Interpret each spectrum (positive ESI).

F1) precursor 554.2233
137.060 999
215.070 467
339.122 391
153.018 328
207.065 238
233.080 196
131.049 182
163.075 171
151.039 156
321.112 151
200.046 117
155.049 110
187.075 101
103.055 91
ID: C26H36NO12+; most likely C26H32O12 as [M+NH4]+. No structure assigned. CE 27.5.
Peak formulas, by exact mass: 103.055 C8H7+; 131.049 C9H7O+; 137.060 C8H9O2+; 151.039 C8H7O3+; 153.018 C7H5O4+; 155.049 C11H7O+; 163.075 C10H11O2+; 187.075 C12H11O2+; 200.046 C12H8O3+•; 207.065 C11H11O4+; 215.070 C13H11O3+; 233.080 C13H13O4+

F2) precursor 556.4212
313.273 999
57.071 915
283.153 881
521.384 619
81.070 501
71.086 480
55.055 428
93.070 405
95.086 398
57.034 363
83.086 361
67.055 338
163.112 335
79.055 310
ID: C31H58NO7+; most likely C31H54O7 as [M+NH4]+. No structure assigned. Likely class: Glycerolipids. CE 27.5.
Peak formulas, by exact mass: 55.055 C4H7+; 57.034 C3H5O+; 57.071 C4H9+; 67.055 C5H7+; 71.086 C5H11+; 79.055 C6H7+; 81.070 C6H9+; 83.086 C6H11+; 93.070 C7H9+; 95.086 C7H11+; 163.112 C11H15O+; 283.153 C15H23O5+; 313.273 C19H37O3+; 521.384 C31H53O6+

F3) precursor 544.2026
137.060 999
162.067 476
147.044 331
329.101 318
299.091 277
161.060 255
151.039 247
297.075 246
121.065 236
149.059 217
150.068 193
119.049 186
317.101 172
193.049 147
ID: C24H34NO13+; most likely C24H30O13 as [M+NH4]+. No structure assigned. Likely class: Lignan glycosides. CE 27.5.
Peak formulas, by exact mass: 119.049 C8H7O+; 121.065 C8H9O+; 137.060 C8H9O2+; 147.044 C9H7O2+; 149.059 C9H9O2+; 150.068 C9H10O2+•; 151.039 C8H7O3+; 161.060 C10H9O2+; 162.067 C10H10O2+•; 193.049 C10H9O4+; 297.075 C17H13O5+; 299.091 C17H15O5+; 317.101 C17H17O6+

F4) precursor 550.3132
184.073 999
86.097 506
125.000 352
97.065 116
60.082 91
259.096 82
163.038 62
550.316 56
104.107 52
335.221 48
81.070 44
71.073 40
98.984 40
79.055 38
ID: The ion is C26H49NO9P+. Likely class: Glycerophospholipids. CE 27.5.
Peak formulas, by exact mass: 60.082 C3H10N+; 81.070 C6H9+; 86.097 C5H12N+; 97.065 C6H9O+; 98.984 H4O4P+; 104.107 C5H14NO+; 125.000 C2H6O4P+; 163.038 C9H7O3+; 184.073 C5H15NO4P+; 335.221 C20H31O4+; 550.316 C26H49NO9P+ precursor

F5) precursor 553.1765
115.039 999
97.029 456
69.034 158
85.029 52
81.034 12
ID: The ion is C22H33O16+. CE 27.5.
Peak formulas, by exact mass: 69.034 C4H5O+; 85.029 C4H5O2+; 97.029 C5H5O2+; 115.039 C5H7O3+
Possible structures for C11H16O8 [2M+H]+ (probability): Ranunculin, O=C1C=CC(COC2OC(CO)C(O)C(O)C2O)O1: 0.17; Siphonoside, O=C1C=C(COC2OC(CO)C(O)C(O)C2O)CO1: 0.03; other: 0.80

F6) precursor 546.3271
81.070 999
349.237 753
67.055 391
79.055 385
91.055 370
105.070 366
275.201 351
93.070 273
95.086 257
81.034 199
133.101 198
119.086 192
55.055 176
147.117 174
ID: C27H48NO10+; most likely C27H44O10 as [M+NH4]+. No structure assigned. CE 27.5.
Peak formulas, by exact mass: 55.055 C4H7+; 67.055 C5H7+; 79.055 C6H7+; 81.034 C5H5O+; 81.070 C6H9+; 91.055 C7H7+; 93.070 C7H9+; 95.086 C7H11+; 105.070 C8H9+; 119.086 C9H11+; 133.101 C10H13+; 147.117 C11H15+; 275.201 C18H27O2+; 349.237 C21H33O4+

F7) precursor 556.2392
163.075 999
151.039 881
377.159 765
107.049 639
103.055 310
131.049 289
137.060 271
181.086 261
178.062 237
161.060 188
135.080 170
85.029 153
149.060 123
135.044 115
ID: C26H38NO12+; most likely C26H34O12 as [M+NH4]+. No structure assigned. CE 27.5.
Peak formulas, by exact mass: 85.029 C4H5O2+; 103.055 C8H7+; 107.049 C7H7O+; 131.049 C9H7O+; 135.044 C8H7O2+; 135.080 C9H11O+; 137.060 C8H9O2+; 149.060 C9H9O2+; 151.039 C8H7O3+; 161.060 C10H9O2+; 163.075 C10H11O2+; 178.062 C10H10O3+•; 181.086 C10H13O3+; 377.159 C20H25O7+
Possible structures for C26H34O12 [M+NH4]+ (probability): COc1cc(CCCO)ccc1OC(CO)C(=O)c1ccc(OC2OC(CO)C(O)C(O)C2O)c(OC)c1 (in silico): 0.10; other: 0.90

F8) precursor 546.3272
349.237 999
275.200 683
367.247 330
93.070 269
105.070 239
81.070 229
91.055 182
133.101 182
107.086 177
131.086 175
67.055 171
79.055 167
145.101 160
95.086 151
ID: C27H48NO10+; most likely C27H44O10 as [M+NH4]+. No structure assigned. Likely class: Fatty Acyls. CE 27.5.
Peak formulas, by exact mass: 67.055 C5H7+; 79.055 C6H7+; 81.070 C6H9+; 91.055 C7H7+; 93.070 C7H9+; 95.086 C7H11+; 105.070 C8H9+; 107.086 C8H11+; 131.086 C10H11+; 133.101 C10H13+; 145.101 C11H13+; 275.200 C18H27O2+; 349.237 C21H33O4+; 367.247 C21H35O5+

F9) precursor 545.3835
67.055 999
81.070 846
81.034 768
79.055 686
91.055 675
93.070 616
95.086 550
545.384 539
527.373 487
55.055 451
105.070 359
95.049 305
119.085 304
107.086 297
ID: The ion is C33H53O6+. CE 27.5.
Peak formulas, by exact mass: 55.055 C4H7+; 67.055 C5H7+; 79.055 C6H7+; 81.034 C5H5O+; 81.070 C6H9+; 91.055 C7H7+; 93.070 C7H9+; 95.049 C6H7O+; 95.086 C7H11+; 105.070 C8H9+; 107.086 C8H11+; 119.085 C9H11+; 527.373 C33H51O5+; 545.384 C33H53O6+ precursor

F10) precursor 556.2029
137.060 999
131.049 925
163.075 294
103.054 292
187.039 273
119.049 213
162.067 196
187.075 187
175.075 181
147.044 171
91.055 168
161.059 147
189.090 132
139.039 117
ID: C25H34NO13+; most likely C25H30O13 as [M+NH4]+. No structure assigned. CE 27.5.
Peak formulas, by exact mass: 91.055 C7H7+; 103.054 C8H7+; 119.049 C8H7O+; 131.049 C9H7O+; 137.060 C8H9O2+; 139.039 C7H7O3+; 147.044 C9H7O2+; 161.059 C10H9O2+; 162.067 C10H10O2+•; 163.075 C10H11O2+; 175.075 C11H11O2+; 187.039 C11H7O3+; 187.075 C12H11O2+; 189.090 C12H13O2+

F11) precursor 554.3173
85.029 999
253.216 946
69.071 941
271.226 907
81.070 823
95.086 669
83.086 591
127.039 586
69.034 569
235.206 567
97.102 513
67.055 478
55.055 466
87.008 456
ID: C25H48NO12+; most likely C25H44O12 as [M+NH4]+. No structure assigned. CE 27.5.
Peak formulas, by exact mass: 55.055 C4H7+; 67.055 C5H7+; 69.034 C4H5O+; 69.071 C5H9+; 81.070 C6H9+; 83.086 C6H11+; 85.029 C4H5O2+; 87.008 C3H3O3+; 95.086 C7H11+; 97.102 C7H13+; 127.039 C6H7O3+; 235.206 C16H27O+; 253.216 C16H29O2+; 271.226 C16H31O3+

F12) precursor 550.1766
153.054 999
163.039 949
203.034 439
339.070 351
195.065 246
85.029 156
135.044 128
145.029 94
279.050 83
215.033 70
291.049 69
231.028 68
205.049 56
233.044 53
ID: C22H32NO15+; most likely C22H28O15 as [M+NH4]+. No structure assigned. CE 27.5.
Peak formulas, by exact mass: 85.029 C4H5O2+; 135.044 C8H7O2+; 145.029 C9H5O2+; 153.054 C8H9O3+; 163.039 C9H7O3+; 195.065 C10H11O4+; 203.034 C11H7O4+; 205.049 C11H9O4+; 215.033 C12H7O4+; 231.028 C12H7O5+; 233.044 C12H9O5+; 279.050 C13H11O7+; 339.070 C15H15O9+

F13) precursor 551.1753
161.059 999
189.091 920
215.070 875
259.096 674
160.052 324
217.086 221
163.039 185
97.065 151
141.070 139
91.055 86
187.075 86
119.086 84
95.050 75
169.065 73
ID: Ion formula probably C26H31O13+. CE 27.5.
Peak formulas, by exact mass: 91.055 C7H7+; 95.050 C6H7O+; 97.065 C6H9O+; 119.086 C9H11+; 141.070 C11H9+; 160.052 C10H8O2+•; 161.059 C10H9O2+; 163.039 C9H7O3+; 169.065 C12H9O+; 187.075 C12H11O2+; 189.091 C12H13O2+; 215.070 C13H11O3+; 217.086 C13H13O3+; 259.096 C15H15O4+

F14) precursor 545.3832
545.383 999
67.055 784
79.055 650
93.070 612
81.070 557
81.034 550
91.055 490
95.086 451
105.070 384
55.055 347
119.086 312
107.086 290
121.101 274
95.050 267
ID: The ion is C33H53O6+. CE 27.5.
Peak formulas, by exact mass: 55.055 C4H7+; 67.055 C5H7+; 79.055 C6H7+; 81.034 C5H5O+; 81.070 C6H9+; 91.055 C7H7+; 93.070 C7H9+; 95.050 C6H7O+; 95.086 C7H11+; 105.070 C8H9+; 107.086 C8H11+; 119.086 C9H11+; 121.101 C9H13+; 545.383 C33H53O6+ precursor

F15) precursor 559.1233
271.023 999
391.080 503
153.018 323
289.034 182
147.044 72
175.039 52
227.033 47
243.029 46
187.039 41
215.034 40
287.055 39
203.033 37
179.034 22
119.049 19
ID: C30H23O11+; most likely C30H22O11 as [M+H]+. No structure assigned. Likely class: Flavonoids. CE 27.5.
Peak formulas, by exact mass: 147.044 C9H7O2+; 153.018 C7H5O4+; 175.039 C10H7O3+; 187.039 C11H7O3+; 215.034 C12H7O4+; 227.033 C13H7O4+; 243.029 C13H7O5+; 289.034 C14H9O7+; 391.080 C22H15O7+

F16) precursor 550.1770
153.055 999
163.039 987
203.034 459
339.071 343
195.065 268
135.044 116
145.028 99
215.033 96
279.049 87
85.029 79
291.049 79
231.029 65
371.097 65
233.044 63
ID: The ion is C22H32NO15+. CE 27.5.
Peak formulas, by exact mass: 85.029 C4H5O2+; 135.044 C8H7O2+; 145.028 C9H5O2+; 153.055 C8H9O3+; 163.039 C9H7O3+; 195.065 C10H11O4+; 203.034 C11H7O4+; 215.033 C12H7O4+; 231.029 C12H7O5+; 233.044 C12H9O5+; 279.049 C13H11O7+; 339.071 C15H15O9+; 371.097 C16H19O10+

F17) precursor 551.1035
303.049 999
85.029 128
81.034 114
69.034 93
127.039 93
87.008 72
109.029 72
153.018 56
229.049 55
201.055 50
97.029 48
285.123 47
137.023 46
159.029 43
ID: C24H22O15, seen as [M+H]+. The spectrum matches Quercetin 3-O-malonylglucoside, Oc1cc(O)cc2oc(-c3ccc(O)c(O)c3)c(OC3OC(COC(=O)CC(=O)O)C(O)C(O)C3O)c(=O)c12 (MSI level 2). A positional isomer or stereoisomer could give the same spectrum. CE 27.5.
Peak formulas, by exact mass: 69.034 C4H5O+; 81.034 C5H5O+; 85.029 C4H5O2+; 87.008 C3H3O3+; 97.029 C5H5O2+; 109.029 C6H5O2+; 127.039 C6H7O3+; 137.023 C7H5O3+; 153.018 C7H5O4+; 159.029 C6H7O5+; 201.055 C12H9O3+; 229.049 C13H9O4+; 303.049 C15H11O7+

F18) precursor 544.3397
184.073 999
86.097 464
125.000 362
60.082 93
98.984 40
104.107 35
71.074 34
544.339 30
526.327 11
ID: Lipid: LPC 20:4 (C28H50NO7P, [M+H]+). Double-bond position and branching are not determined. CE 27.5.
Peak formulas, by exact mass: 60.082 C3H10N+; 86.097 C5H12N+; 98.984 H4O4P+; 125.000 C2H6O4P+; 184.073 C5H15NO4P+; 544.339 C28H51NO7P+ precursor

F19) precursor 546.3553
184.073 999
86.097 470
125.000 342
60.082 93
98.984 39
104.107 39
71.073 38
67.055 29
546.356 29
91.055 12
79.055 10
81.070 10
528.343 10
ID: lysophosphatidylcholine; LPC 20:3; C28H52NO7P; [M+H]+. CE 27.5.
Peak formulas, by exact mass: 60.082 C3H10N+; 86.097 C5H12N+; 125.000 C2H6O4P+; 184.073 C5H15NO4P+; 546.356 C28H53NO7P+ precursor

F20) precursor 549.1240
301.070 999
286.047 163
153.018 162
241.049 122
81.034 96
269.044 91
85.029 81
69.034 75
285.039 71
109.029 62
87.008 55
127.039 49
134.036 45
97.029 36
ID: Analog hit: Quercetin 3-O-malonylglucoside | O=C(O)CC(=O)OCC1OC(Oc2c(-c3ccc(O)c(O)c3)oc3cc(O)cc(O)c3c2=O)C(O)C(O)C1O | [M+H]+ | delta -1.9793 | +CH2 -O. That gives C25H24O14 ([M+H]+). The link is tentative. CE 27.5.
Peak formulas, by exact mass: 69.034 C4H5O+; 81.034 C5H5O+; 85.029 C4H5O2+; 87.008 C3H3O3+; 97.029 C5H5O2+; 109.029 C6H5O2+; 127.039 C6H7O3+; 153.018 C7H5O4+; 285.039 C15H9O6+; 301.070 C16H13O6+

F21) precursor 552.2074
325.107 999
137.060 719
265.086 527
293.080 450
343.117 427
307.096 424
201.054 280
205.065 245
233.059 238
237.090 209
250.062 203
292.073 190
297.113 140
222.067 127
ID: C26H34NO12+; most likely C26H30O12 as [M+NH4]+. No structure assigned. CE 27.5.
Peak formulas, by exact mass: 137.060 C8H9O2+; 201.054 C12H9O3+; 205.065 C15H9O+; 222.067 C15H10O2+•; 233.059 C16H9O2+; 237.090 C16H13O2+; 250.062 C16H10O3+•; 265.086 C17H13O3+; 292.073 C18H12O4+•; 293.080 C18H13O4+; 297.113 C18H17O4+; 325.107 C19H17O5+; 343.117 C19H19O6+
Possible structures for C26H30O12 [M+NH4]+ (probability): COc1cc(C2Oc3c(OC)cc(C=CC(=O)OC4OC(CO)C(O)C(O)C4O)cc3C2CO)ccc1O (in silico): 0.06; Aegineoside, COc1cc(C2Oc3c(OC)cc(C=CC(=O)O)cc3C2CO)ccc1OC1OC(CO)C(O)C(O)C1O: 0.04; other: 0.90

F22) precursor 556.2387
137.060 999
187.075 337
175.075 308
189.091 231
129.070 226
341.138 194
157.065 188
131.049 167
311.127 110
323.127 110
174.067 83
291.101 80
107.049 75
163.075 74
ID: [M+NH4]+ of C26H34O12; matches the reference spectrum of C1(Oc2ccc(C3OCC(C(O)c4ccc(O)c(OC)c4)C3CO)cc2OC)OC(CO)C(O)C(O)C1O. Isomers are not excluded. CE 27.5.
Peak formulas, by exact mass: 129.070 C10H9+; 131.049 C9H7O+; 137.060 C8H9O2+; 157.065 C11H9O+; 163.075 C10H11O2+; 175.075 C11H11O2+; 187.075 C12H11O2+; 189.091 C12H13O2+

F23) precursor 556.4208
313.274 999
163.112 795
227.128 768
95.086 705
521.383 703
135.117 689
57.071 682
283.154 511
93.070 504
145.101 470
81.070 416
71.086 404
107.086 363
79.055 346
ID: C31H58NO7+; most likely C31H54O7 as [M+NH4]+. No structure assigned. Likely class: Glycerolipids. CE 27.5.
Peak formulas, by exact mass: 57.071 C4H9+; 71.086 C5H11+; 79.055 C6H7+; 81.070 C6H9+; 93.070 C7H9+; 95.086 C7H11+; 107.086 C8H11+; 135.117 C10H15+; 145.101 C11H13+; 163.112 C11H15O+; 227.128 C12H19O4+; 283.154 C15H23O5+; 313.274 C19H37O3+; 521.383 C31H53O6+

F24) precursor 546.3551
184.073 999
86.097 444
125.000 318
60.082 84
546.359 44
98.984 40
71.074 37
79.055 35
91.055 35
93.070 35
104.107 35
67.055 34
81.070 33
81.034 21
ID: Level 3: LPC 20:3 | C28H52NO7P | [M+H]+. CE 27.5.
Peak formulas, by exact mass: 60.082 C3H10N+; 86.097 C5H12N+; 98.984 H4O4P+; 125.000 C2H6O4P+; 184.073 C5H15NO4P+; 546.359 C28H53NO7P+ precursor

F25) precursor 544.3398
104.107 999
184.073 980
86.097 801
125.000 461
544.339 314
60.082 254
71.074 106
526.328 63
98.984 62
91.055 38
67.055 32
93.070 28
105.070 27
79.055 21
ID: lysophosphatidylcholine; LPC 20:4; C28H50NO7P; [M+H]+. CE 27.5.
Peak formulas, by exact mass: 60.082 C3H10N+; 86.097 C5H12N+; 98.984 H4O4P+; 104.107 C5H14NO+; 125.000 C2H6O4P+; 184.073 C5H15NO4P+; 544.339 C28H51NO7P+ precursor

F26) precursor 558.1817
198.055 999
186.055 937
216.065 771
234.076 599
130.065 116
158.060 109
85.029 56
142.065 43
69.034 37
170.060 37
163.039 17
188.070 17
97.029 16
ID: Ion formula probably C24H32NO14+. CE 27.5.
Peak formulas, by exact mass: 85.029 C4H5O2+; 130.065 C9H8N+; 142.065 C10H8N+; 158.060 C10H8NO+; 186.055 C11H8NO2+; 198.055 C12H8NO2+; 216.065 C12H10NO3+; 234.076 C12H12NO4+

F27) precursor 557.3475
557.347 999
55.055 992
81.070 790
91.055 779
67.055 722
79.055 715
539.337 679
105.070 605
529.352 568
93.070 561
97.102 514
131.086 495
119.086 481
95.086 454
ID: The ion is C33H49O7+. CE 27.5.
Peak formulas, by exact mass: 55.055 C4H7+; 67.055 C5H7+; 79.055 C6H7+; 81.070 C6H9+; 91.055 C7H7+; 93.070 C7H9+; 95.086 C7H11+; 97.102 C7H13+; 105.070 C8H9+; 119.086 C9H11+; 131.086 C10H11+; 529.352 C32H49O6+; 539.337 C33H47O6+; 557.347 C33H49O7+ precursor

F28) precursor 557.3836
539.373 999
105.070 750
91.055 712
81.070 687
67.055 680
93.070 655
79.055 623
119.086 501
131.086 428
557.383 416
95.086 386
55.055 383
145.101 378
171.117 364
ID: The ion is C34H53O6+. CE 27.5.
Peak formulas, by exact mass: 55.055 C4H7+; 67.055 C5H7+; 79.055 C6H7+; 81.070 C6H9+; 91.055 C7H7+; 93.070 C7H9+; 95.086 C7H11+; 105.070 C8H9+; 119.086 C9H11+; 131.086 C10H11+; 145.101 C11H13+; 171.117 C13H15+; 539.373 C34H51O5+; 557.383 C34H53O6+ precursor

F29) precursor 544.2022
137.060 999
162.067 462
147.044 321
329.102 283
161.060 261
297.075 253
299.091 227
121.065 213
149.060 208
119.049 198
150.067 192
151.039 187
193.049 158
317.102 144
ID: C24H34NO13+; most likely C24H30O13 as [M+NH4]+. No structure assigned. Likely class: Lignan glycosides. CE 27.5.
Peak formulas, by exact mass: 119.049 C8H7O+; 121.065 C8H9O+; 137.060 C8H9O2+; 147.044 C9H7O2+; 149.060 C9H9O2+; 150.067 C9H10O2+•; 151.039 C8H7O3+; 161.060 C10H9O2+; 162.067 C10H10O2+•; 193.049 C10H9O4+; 297.075 C17H13O5+; 299.091 C17H15O5+; 317.102 C17H17O6+

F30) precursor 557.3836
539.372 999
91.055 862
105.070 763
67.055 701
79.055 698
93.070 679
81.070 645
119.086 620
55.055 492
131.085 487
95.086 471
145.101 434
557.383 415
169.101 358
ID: The ion is C34H53O6+. CE 27.5.
Peak formulas, by exact mass: 55.055 C4H7+; 67.055 C5H7+; 79.055 C6H7+; 81.070 C6H9+; 91.055 C7H7+; 93.070 C7H9+; 95.086 C7H11+; 105.070 C8H9+; 119.086 C9H11+; 131.085 C10H11+; 145.101 C11H13+; 169.101 C13H13+; 539.372 C34H51O5+; 557.383 C34H53O6+ precursor

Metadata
Species named by the depositors: Alsophila spinulosa
Acquired on: Q Exactive
Title: Reference metabolome of Alsophila spinulosa, several tissues, redundant spectra removed
